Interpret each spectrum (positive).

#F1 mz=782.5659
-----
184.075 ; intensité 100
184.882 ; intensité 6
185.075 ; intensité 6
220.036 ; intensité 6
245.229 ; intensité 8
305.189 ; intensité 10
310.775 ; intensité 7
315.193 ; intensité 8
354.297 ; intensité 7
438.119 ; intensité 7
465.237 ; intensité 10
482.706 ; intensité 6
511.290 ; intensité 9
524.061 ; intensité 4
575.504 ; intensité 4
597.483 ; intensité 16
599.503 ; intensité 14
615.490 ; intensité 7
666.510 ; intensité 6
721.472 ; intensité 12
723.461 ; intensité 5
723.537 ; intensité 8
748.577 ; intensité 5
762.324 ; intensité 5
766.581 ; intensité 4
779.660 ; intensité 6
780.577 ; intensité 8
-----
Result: Ion formula C42H82NNaO8P+; adduct and structure open. This ion alone may not settle the call. (p = 0.97). Retention 8.9 min.
Annotated peaks: m/z 184.075 C12H10NO+; m/z 305.189 C22H25O+; m/z 354.297 C19H41NNaO3+; m/z 575.504 C37H67O4+

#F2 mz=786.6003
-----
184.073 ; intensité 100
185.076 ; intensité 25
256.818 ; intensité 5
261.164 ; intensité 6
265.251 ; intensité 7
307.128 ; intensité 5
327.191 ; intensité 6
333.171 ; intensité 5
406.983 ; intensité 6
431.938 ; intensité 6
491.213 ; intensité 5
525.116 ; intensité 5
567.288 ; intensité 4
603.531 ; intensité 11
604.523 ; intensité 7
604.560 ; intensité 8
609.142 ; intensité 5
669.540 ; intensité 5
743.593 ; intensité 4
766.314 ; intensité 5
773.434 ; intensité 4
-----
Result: [M+H]+ of PC 36:2, C44H84NO8P (rule-based lipid annotation). Retention 8.7 min.
Annotated peaks: m/z 184.073 C5H15NO4P+; m/z 261.164 C20H21+; m/z 333.171 C19H25O5+; m/z 603.531 C39H71O4+; m/z 669.540 C36H78O8P+; m/z 743.593 C43H84O7P+ (loss of HNCO)

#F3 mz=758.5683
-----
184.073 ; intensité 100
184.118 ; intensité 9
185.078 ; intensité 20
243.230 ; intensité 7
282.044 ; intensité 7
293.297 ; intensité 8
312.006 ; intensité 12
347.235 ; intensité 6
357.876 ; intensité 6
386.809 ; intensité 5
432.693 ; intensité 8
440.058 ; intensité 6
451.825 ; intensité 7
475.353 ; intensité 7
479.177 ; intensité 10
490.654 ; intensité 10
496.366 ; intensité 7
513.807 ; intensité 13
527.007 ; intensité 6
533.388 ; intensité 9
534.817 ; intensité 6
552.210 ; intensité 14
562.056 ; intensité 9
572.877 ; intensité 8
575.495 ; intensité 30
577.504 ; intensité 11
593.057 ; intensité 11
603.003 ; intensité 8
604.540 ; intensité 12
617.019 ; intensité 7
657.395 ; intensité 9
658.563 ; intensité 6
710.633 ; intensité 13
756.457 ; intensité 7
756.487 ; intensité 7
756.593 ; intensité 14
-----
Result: Fragments are those of a phosphatidylcholine. Mass fits PC 34:2, C42H80NO8P, as [M+H]+. Retention 8.5 min.
Annotated peaks: m/z 184.073 C5H15NO4P+; m/z 475.353 C26H52O5P+; m/z 604.540 C35H75NO4P+

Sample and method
Acquired on: maXis
Run type: standard
Method: C18 reversed phase, ESI, maXis Q-TOF
Study: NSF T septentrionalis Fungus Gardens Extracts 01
